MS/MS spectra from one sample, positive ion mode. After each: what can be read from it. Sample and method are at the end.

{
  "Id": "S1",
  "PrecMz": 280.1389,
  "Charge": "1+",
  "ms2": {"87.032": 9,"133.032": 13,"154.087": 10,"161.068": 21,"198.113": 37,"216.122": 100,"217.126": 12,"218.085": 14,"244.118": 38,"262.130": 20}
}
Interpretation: C11H22NO7+; most likely C11H21NO7 as [M+H]+. No structure assigned. Class: Carboxylic acids and derivatives. Estimated probability 0.96. Eluted at 0.3 min.
Peak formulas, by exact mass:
- 198.113: C10H16NO3+ (CH6O4 lost)
- 216.122: C10H18NO4+ (CH2O2 + H2O lost)
- 244.118: C11H18NO5+ (2 H2O lost)
Candidates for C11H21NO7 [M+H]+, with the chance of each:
- CC(C)C(NCC(=O)C(O)C(O)C(O)CO)C(=O)O 0.22
- N-(1-Deoxy-1-fructosyl)valine, CC(C)C(NCC1(O)OC(CO)C(O)C1O)C(=O)O 0.20
- N-(1-deoxy-fructopyranos-1-yl)-valine betaine, CC(C)C(NCC1(O)OCC(O)C(O)C1O)C(=O)O 0.19
- CC(C)C(NC(C=O)C(O)C(O)C(O)CO)C(=O)O 0.08
- something else 0.31

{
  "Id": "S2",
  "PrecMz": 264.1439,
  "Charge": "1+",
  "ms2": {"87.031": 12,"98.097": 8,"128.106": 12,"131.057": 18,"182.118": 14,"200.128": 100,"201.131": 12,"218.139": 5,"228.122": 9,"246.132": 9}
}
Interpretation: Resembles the [M+H]+ spectrum of a known compound (CC(C)(C)C(N)C(=O)OCC(=O)C(O)C(O)C(O)CO, m/z 294.1547); the precursor differs by -CH2O. Ion C11H22NO6+, neutral C11H21NO6. The formula is firmer than the structure. Eluted at 0.4 min.
Peak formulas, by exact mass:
- 98.097: C6H12N+
- 128.106: C7H14NO+
- 182.118: C10H16NO2+ (CH6O4 lost)
- 200.128: C10H18NO3+ (CH2O2 + H2O lost)
- 218.139: C10H20NO4+ (CH2O2 lost)
- 228.122: C11H18NO4+ (2 H2O lost)
- 246.132: C11H20NO5+ (H2O lost)

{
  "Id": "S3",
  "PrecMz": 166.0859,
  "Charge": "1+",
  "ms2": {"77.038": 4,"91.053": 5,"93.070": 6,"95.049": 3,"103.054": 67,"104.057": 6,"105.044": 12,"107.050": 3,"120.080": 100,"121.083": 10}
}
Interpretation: Neutral formula C9H11NO2 ([M+H]+); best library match Phenylalanine, SMILES NC(Cc1ccccc1)C(=O)O. Compound class: Organic acids and derivatives > Carboxylic acids and derivatives. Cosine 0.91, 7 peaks. Eluted at 0.6 min.
Peak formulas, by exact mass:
- 91.053: C7H7+ benzyl/tropylium
- 93.070: C7H9+ (piece *Cc1ccccc1)
- 95.049: C6H7O+ (C3H5NO lost)
- 103.054: C8H7+ (CH5NO2 lost)
- 120.080: C8H10N+ phenylalanine immonium

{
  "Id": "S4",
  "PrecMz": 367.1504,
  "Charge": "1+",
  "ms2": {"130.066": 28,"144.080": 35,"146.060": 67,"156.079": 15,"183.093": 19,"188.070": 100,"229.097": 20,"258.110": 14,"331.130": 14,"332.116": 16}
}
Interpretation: Tentative: 1-beta-D-Glucopyranosyl-L-tryptophan (C17H22N2O7, [M+H]+), NC(Cc1cn(C2OC(CO)C(O)C(O)C2O)c2ccccc12)C(=O)O, or a close isomer. Class: Nucleosides, nucleotides, and analogues > Nucleoside and nucleotide analogues. Eluted at 0.9 min.
Peak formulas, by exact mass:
- 130.066: C9H8N+
- 144.080: C10H10N+
- 146.060: C9H8NO+
- 188.070: C11H10NO2+
- 229.097: C13H13N2O2+
- 258.110: C12H18O6+•

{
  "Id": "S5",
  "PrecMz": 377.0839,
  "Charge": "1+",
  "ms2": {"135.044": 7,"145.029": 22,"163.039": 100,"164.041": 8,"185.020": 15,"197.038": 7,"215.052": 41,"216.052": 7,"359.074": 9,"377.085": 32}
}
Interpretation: Level 2: Chlorogenic Acid | C16H18O9 | [M+Na]+ | O=C(C=Cc1ccc(O)c(O)c1)OC1CC(O)(C(=O)O)CC(O)C1O. (Organic oxygen compounds / Organooxygen compounds). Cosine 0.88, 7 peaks. Eluted at 0.9 min.
Peak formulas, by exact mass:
- 135.044: C8H7O2+ (piece *C=Cc1ccc(O)c(O)c1)
- 145.029: C9H5O2+
- 163.039: C9H7O3+ caffeoyl acylium
- 185.020: C9H6NaO3+
- 215.052: C7H12NaO6+
- 377.085: C16H18NaO9+ (precursor)

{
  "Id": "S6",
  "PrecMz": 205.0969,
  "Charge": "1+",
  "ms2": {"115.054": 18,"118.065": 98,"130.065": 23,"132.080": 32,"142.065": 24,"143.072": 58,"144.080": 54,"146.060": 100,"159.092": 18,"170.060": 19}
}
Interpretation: Tryptophan, C11H12N2O2, [M+H]+, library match (level 2). SMILES NC(Cc1c[nH]c2ccccc12)C(=O)O. Compound class: Indoles and derivatives. Eluted at 1.0 min.
Peak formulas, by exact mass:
- 115.054: C9H7+ (C2H6N2O2 lost)
- 118.065: C8H8N+ (piece *c1c[nH]c2ccccc12)
- 130.065: C9H8N+ indolylmethyl (quinolinium)
- 132.080: C9H10N+ (piece *Cc1c[nH]c2ccccc12)
- 142.065: C10H8N+ (CH5NO2 lost)
- 143.072: C10H9N+•
- 144.080: C10H10N+ (CH3NO2 lost)
- 146.060: C9H8NO+ (C2H5NO lost)
- 159.092: C10H11N2+ tryptophan immonium
- 170.060: C11H8NO+ (H2O + NH3 lost)

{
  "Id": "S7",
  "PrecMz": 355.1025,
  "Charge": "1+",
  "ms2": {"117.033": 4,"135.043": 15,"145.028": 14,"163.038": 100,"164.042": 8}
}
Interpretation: Neutral formula C16H18O9 ([M+H]+); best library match Chlorogenic Acid, SMILES O=C(C=Cc1ccc(O)c(O)c1)OC1CC(O)(C(=O)O)CC(O)C1O. Ambiguous: Cryptochlorogenic acid (O=C(C=Cc1ccc(O)c(O)c1)OC1C(O)CC(O)(C(=O)O)CC1O) fits too. Belongs to Organic oxygen compounds / Organooxygen compounds. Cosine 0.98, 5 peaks. Eluted at 1.0 min.
Peak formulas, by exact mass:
- 117.033: C8H5O+
- 135.043: C8H7O2+
- 145.028: C9H5O2+
- 163.038: C9H7O3+

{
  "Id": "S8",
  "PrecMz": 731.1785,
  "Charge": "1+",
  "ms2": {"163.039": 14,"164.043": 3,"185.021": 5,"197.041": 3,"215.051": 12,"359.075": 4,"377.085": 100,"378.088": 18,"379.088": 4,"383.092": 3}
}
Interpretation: Ion formula C32H36NaO18+; adduct and structure open. Class: Organooxygen compounds. Estimated probability 1.00. Eluted at 1.0 min.
Peak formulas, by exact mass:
- 163.039: C9H7O3+
- 185.021: C9H6NaO3+
- 215.051: C7H12NaO6+
- 359.075: C18H15O8+

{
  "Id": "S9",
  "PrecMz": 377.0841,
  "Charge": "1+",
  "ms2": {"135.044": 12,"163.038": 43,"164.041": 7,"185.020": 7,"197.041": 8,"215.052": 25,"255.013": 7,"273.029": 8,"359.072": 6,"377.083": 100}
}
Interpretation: C16H18O9, [M+Na]+: Chlorogenic Acid or an isomer (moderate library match). c1(O)cc(C=CC(=O)OC2CC(O)(C(=O)O)CC(O)C2O)ccc1O Could also be Cryptochlorogenic acid (O=C(C=Cc1ccc(O)c(O)c1)OC1C(O)CC(O)(C(=O)O)CC1O). Compound class: Organic oxygen compounds / Organooxygen compounds. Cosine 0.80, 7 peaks. Eluted at 2.2 min.
Peak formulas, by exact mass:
- 135.044: C8H7O2+
- 163.038: C9H7O3+
- 185.020: C9H6NaO3+
- 197.041: C7H10NaO5+
- 215.052: C7H12NaO6+
- 377.083: C16H18NaO9+ (precursor)

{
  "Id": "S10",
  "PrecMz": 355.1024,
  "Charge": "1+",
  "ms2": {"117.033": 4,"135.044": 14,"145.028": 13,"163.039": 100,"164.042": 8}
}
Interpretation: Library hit: Chlorogenic Acid; C16H18O9; [M+H]+; O=C(O)C1(O)CC(O)C(O)C(OC(=O)C=Cc2ccc(O)c(O)c2)C1. Ambiguous: Cryptochlorogenic acid (O=C(C=Cc1ccc(O)c(O)c1)OC1C(O)CC(O)(C(=O)O)CC1O) fits too. Compound class: Organooxygen compounds. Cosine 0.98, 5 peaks. Eluted at 2.2 min.
Peak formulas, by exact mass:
- 117.033: C8H5O+
- 135.044: C8H7O2+
- 145.028: C9H5O2+
- 163.039: C9H7O3+

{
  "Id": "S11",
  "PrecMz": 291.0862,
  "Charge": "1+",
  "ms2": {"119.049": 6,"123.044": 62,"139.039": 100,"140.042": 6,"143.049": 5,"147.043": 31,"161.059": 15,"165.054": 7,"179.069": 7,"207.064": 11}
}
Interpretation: Putatively epicatechin (C15H14O6, [M+H]+): Oc1cc(O)c2c(c1)OC(c1ccc(O)c(O)c1)C(O)C2 Alternative with the same formula: 3`,4,4`,5,7-Pentahydroxyflavan (Oc1cc(O)c2c(c1)OC(c1ccc(O)c(O)c1)CC2O). (Flavonoids). Eluted at 3.1 min.
Peak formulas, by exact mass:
- 119.049: C8H7O+
- 123.044: C7H7O2+
- 139.039: C7H7O3+
- 143.049: C10H7O+
- 147.043: C9H7O2+
- 161.059: C10H9O2+
- 165.054: C9H9O3+
- 179.069: C10H11O3+
- 207.064: C11H11O4+ (C4H4O2 lost)

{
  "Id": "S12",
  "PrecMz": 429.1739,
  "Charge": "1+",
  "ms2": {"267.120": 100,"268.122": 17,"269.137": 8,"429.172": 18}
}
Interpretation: C18H30NaO10+; most likely C18H30O10 as [M+Na]+. No structure assigned. Class: Fatty Acyls. Estimated probability 0.98. Eluted at 3.1 min.
Peak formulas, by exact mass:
- 267.120: C12H20NaO5+
- 429.172: C18H30NaO10+ (precursor)

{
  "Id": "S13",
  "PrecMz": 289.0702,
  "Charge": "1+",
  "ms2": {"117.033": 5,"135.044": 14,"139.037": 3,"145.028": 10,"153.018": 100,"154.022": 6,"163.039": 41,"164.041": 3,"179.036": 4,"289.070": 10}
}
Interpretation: Putatively Eriodictyol (C15H12O6, [M+H]+): c1c(O)cc(O)c2c1OC(c1ccc(O)c(O)c1)CC2=O The isomer O=C1c2cc(O)cc(O)c2OCC1c1ccc(O)c(O)c1 fits about as well. Class: Phenylpropanoids and polyketides / Flavonoids. Eluted at 3.4 min.
Peak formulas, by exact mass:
- 117.033: C8H5O+
- 135.044: C8H7O2+
- 145.028: C9H5O2+
- 153.018: C7H5O4+
- 163.039: C9H7O3+
- 289.070: C15H13O6+ (precursor)

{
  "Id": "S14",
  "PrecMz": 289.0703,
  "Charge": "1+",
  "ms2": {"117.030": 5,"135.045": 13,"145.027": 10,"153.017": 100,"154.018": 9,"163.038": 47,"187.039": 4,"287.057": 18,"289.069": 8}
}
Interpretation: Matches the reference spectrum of Eriodictyol. Formula C15H12O6, ion [M+H]+, structure O=C1CC(c2ccc(O)c(O)c2)Oc2cc(O)cc(O)c21. The isomer O=C1c2cc(O)cc(O)c2OCC1c1ccc(O)c(O)c1 fits about as well. Compound class: Phenylpropanoids and polyketides / Flavonoids. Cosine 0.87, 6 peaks. Eluted at 4.1 min.
Peak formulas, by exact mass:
- 153.017: C7H5O4+
- 163.038: C9H7O3+
- 187.039: C11H7O3+
- 289.069: C15H13O6+ (precursor)

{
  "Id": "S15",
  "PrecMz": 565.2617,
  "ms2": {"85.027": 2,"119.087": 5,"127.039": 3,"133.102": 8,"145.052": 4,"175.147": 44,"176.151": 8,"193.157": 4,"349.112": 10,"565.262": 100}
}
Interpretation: Unassigned. Eluted at 4.3 min.

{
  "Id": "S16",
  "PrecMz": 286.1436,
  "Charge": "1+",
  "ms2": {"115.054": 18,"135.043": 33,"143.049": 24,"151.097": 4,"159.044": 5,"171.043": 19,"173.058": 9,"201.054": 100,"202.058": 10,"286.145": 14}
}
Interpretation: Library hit: Piperine; C17H19NO3; [M+H]+; O=C(C=CC=Cc1ccc2c(c1)OCO2)N1CCCCC1. Belongs to Alkaloids and derivatives. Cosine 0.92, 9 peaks. Eluted at 6.0 min.
Peak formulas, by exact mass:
- 115.054: C9H7+
- 135.043: C8H7O2+
- 143.049: C10H7O+
- 159.044: C10H7O2+
- 171.043: C11H7O2+
- 201.054: C12H9O3+ (piece *C(=O)C=CC=Cc1ccc2c(c1)OCO2)
- 286.145: C17H20NO3+ (precursor)

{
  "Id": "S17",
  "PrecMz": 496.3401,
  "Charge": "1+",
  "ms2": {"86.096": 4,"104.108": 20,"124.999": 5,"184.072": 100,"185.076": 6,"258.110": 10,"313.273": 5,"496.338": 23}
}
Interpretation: LPC 16:0, C24H50NO7P, [M+H]+; lysophosphatidylcholine by its class-specific fragments. Eluted at 7.0 min.
Peak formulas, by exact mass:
- 86.096: C5H12N+
- 124.999: C2H6O4P+
- 184.072: C5H15NO4P+
- 258.110: C8H21NO6P+
- 313.273: C19H37O3+
- 496.338: C24H51NO7P+ (precursor)

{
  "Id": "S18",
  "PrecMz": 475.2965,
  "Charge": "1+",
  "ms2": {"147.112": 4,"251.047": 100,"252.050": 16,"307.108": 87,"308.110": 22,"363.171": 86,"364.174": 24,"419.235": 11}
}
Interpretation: C28H44O4P+; most likely C28H43O4P as [M+H]+. No structure assigned. Class: Organic phosphoric acids and derivatives. Estimated probability 0.90. Eluted at 8.3 min.
Peak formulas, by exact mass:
- 251.047: C12H12O4P+
- 307.108: C16H20O4P+
- 363.171: C20H28O4P+
- 419.235: C24H36O4P+ (C4H8 lost)
Candidates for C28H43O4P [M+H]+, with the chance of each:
- bis(2,4-ditert-butylphenyl) hydrogen phosphate, CC(C)(C)c1ccc(OP(=O)(O)Oc2ccc(C(C)(C)C)cc2C(C)(C)C)c(C(C)(C)C)c1 0.30
- bis(2,6-ditert-butylphenyl) hydrogen phosphate, CC(C)(C)c1cccc(C(C)(C)C)c1OP(=O)(O)Oc1c(C(C)(C)C)cccc1C(C)(C)C 0.07
- CC(C)(C)CC(C)(C)c1ccc(OP(=O)(O)Oc2ccc(C(C)(C)CC(C)(C)C)cc2)cc1 0.04
- bis(3,5-ditert-butylphenyl) hydrogen phosphate, CC(C)(C)c1cc(OP(=O)(O)Oc2cc(C(C)(C)C)cc(C(C)(C)C)c2)cc(C(C)(C)C)c1 0.03
- something else 0.56

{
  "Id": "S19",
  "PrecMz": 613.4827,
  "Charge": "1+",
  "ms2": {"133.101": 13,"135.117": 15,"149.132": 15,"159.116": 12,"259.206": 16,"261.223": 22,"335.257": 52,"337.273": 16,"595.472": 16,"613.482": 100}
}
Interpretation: C39H65O5+; most likely C39H64O5 as [M+H]+. No structure assigned. Class: Glycerolipids. Estimated probability 0.94. Eluted at 9.6 min.
Peak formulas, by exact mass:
- 133.101: C10H13+
- 135.117: C10H15+
- 149.132: C11H17+
- 159.116: C12H15+
- 259.206: C18H27O+
- 335.257: C21H35O3+
- 337.273: C21H37O3+
- 595.472: C39H63O4+ (H2O lost)
- 613.482: C39H65O5+ (precursor)

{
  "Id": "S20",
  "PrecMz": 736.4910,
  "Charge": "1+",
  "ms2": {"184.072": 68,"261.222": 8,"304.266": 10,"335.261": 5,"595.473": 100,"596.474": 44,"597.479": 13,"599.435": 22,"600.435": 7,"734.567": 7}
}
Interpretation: Ion formula C41H71NO8P+; adduct and structure open. Class: Glycerophospholipids. Estimated probability 1.00. Eluted at 9.7 min.
Peak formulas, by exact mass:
- 184.072: C5H15NO4P+
- 261.222: C18H29O+
- 595.473: C39H63O4+
- 599.435: C40H57NO3+•
- 600.435: C33H63NO6P+

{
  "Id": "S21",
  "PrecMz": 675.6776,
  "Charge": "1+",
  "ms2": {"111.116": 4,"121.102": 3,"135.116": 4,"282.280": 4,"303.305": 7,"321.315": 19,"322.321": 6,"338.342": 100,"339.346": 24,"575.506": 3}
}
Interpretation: Ion formula C44H87N2O2+; adduct and structure open. Class: Fatty Acyls. Estimated probability 1.00. Eluted at 9.7 min.
Peak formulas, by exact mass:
- 135.116: C10H15+
- 282.280: C18H36NO+
- 303.305: C22H39+
- 321.315: C22H41O+
- 338.342: C22H44NO+

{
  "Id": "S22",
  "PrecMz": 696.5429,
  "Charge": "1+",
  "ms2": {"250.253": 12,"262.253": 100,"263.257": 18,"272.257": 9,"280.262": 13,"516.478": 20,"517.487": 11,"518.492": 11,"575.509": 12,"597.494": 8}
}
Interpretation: C40H74NO8+; most likely C40H73NO8 as [M+H]+. No structure assigned. Class: Sphingolipids. Estimated probability 0.97. Eluted at 9.9 min.
Peak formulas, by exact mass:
- 250.253: C17H32N+
- 262.253: C18H32N+
- 272.257: C16H34NO2+
- 280.262: C18H34NO+
- 516.478: C34H62NO2+
- 517.487: C34H63NO2+•
- 518.492: C34H64NO2+

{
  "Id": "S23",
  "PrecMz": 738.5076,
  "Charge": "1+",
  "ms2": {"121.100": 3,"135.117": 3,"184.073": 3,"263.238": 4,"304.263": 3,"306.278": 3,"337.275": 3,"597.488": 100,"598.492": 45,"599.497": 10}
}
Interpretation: Lipid: PE 36:5 (C41H72NO8P, [M+H]+). Eluted at 10.1 min.
Peak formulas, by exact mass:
- 597.488: C39H65O4+

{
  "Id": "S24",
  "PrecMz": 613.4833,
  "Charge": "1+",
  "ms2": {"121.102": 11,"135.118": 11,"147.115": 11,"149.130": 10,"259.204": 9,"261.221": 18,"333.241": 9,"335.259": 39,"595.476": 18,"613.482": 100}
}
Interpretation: C39H65O5+; most likely C39H64O5 as [M+H]+. No structure assigned. Class: Glycerolipids. Estimated probability 0.93. Eluted at 10.1 min.
Peak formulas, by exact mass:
- 259.204: C18H27O+
- 261.221: C18H29O+
- 333.241: C21H33O3+
- 335.259: C21H35O3+
- 613.482: C39H65O5+ (precursor)

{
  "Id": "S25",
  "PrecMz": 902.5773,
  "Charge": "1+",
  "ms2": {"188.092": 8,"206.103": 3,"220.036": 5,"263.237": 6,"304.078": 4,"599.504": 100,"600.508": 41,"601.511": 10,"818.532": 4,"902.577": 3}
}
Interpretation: C47H85NO13P+; most likely C47H84NO13P as [M+H]+. No structure assigned. Class: Glycerophospholipids. Estimated probability 0.98. Eluted at 10.2 min.
Peak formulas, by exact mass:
- 188.092: C8H14NO4+
- 220.036: C7H11NO5P+
- 263.237: C18H31O+
- 304.078: C8H19NO9P+
- 599.504: C39H67O4+
- 818.532: C46H77NO9P+ (CH8O4 lost)
- 902.577: C47H85NO13P+ (precursor)
Candidates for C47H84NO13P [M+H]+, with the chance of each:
- CCCCCC=CCC=CCCCCCCCC(=O)OCC(COP(=O)(O)OCCNCC1(O)OCC(O)C(O)C1O)OC(=O)CCCCCCCC=CCC=CCCCCC (in silico) 0.22
- something else 0.78

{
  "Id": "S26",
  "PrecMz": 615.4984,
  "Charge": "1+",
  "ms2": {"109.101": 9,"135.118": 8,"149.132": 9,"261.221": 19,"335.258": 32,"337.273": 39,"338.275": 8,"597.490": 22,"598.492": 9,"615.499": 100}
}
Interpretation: Tentative composition C39H67O5+. Eluted at 10.5 min.
Peak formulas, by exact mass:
- 109.101: C8H13+
- 149.132: C11H17+
- 261.221: C18H29O+
- 335.258: C21H35O3+
- 337.273: C21H37O3+
- 615.499: C39H67O5+ (precursor)

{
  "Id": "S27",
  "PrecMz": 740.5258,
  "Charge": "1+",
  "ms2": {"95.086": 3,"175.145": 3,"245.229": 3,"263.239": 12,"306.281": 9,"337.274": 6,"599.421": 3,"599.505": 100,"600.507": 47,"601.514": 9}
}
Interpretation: Level 3: PE 36:4 | C41H74NO8P | [M+H]+. Eluted at 11.0 min.
Peak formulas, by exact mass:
- 337.274: C21H37O3+

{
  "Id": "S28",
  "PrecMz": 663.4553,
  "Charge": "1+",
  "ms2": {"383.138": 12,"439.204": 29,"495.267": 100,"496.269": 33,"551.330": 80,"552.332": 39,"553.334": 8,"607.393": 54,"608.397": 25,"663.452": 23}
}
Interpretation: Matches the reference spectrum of Tris(2,4-di-tert-butylphenyl)phosphate. Formula C42H63O4P, ion [M+H]+, structure CC(C)(C)c1ccc(OP(=O)(Oc2ccc(C(C)(C)C)cc2C(C)(C)C)Oc2ccc(C(C)(C)C)cc2C(C)(C)C)c(C(C)(C)C)c1. Stereochemistry is not determined. (Organic phosphoric acids and derivatives). Eluted at 11.8 min.
Peak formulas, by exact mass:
- 439.204: C26H32O4P+
- 495.267: C30H40O4P+
- 551.330: C34H48O4P+
- 607.393: C38H56O4P+ (C4H8 lost)
- 663.452: C42H64O4P+ (precursor)

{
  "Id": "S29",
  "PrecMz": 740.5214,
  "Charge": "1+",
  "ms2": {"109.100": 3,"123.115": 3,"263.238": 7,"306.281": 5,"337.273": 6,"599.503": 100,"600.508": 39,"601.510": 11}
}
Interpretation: Lipid: PE 36:4 (C41H74NO8P, [M+H]+). Eluted at 13.1 min.
Peak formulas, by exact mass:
- 263.238: C18H31O+
- 337.273: C21H37O3+
- 599.503: C39H67O4+

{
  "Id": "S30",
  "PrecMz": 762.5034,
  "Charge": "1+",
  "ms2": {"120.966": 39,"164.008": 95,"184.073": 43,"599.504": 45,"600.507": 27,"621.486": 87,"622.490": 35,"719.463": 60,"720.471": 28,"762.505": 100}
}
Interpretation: Ion formula C41H74NNaO8P+; adduct and structure open. Class: Glycerophospholipids. Estimated probability 0.95. Eluted at 13.1 min.
Peak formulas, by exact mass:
- 164.008: C2H8NNaO4P+
- 599.504: C39H67O4+
- 719.463: C39H69NaO8P+ (C2H5N lost)
- 720.471: C39H70NaO8P+•
- 762.505: C41H74NNaO8P+ (precursor)

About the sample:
Source given for the study: food metagenome
Instrument: maXis
Extract: ethanol-water
Method: C18 reverse phase, positive ESI, maXis Impact HD
Material: food
Project: GFOP - Food - Plate1-26;28
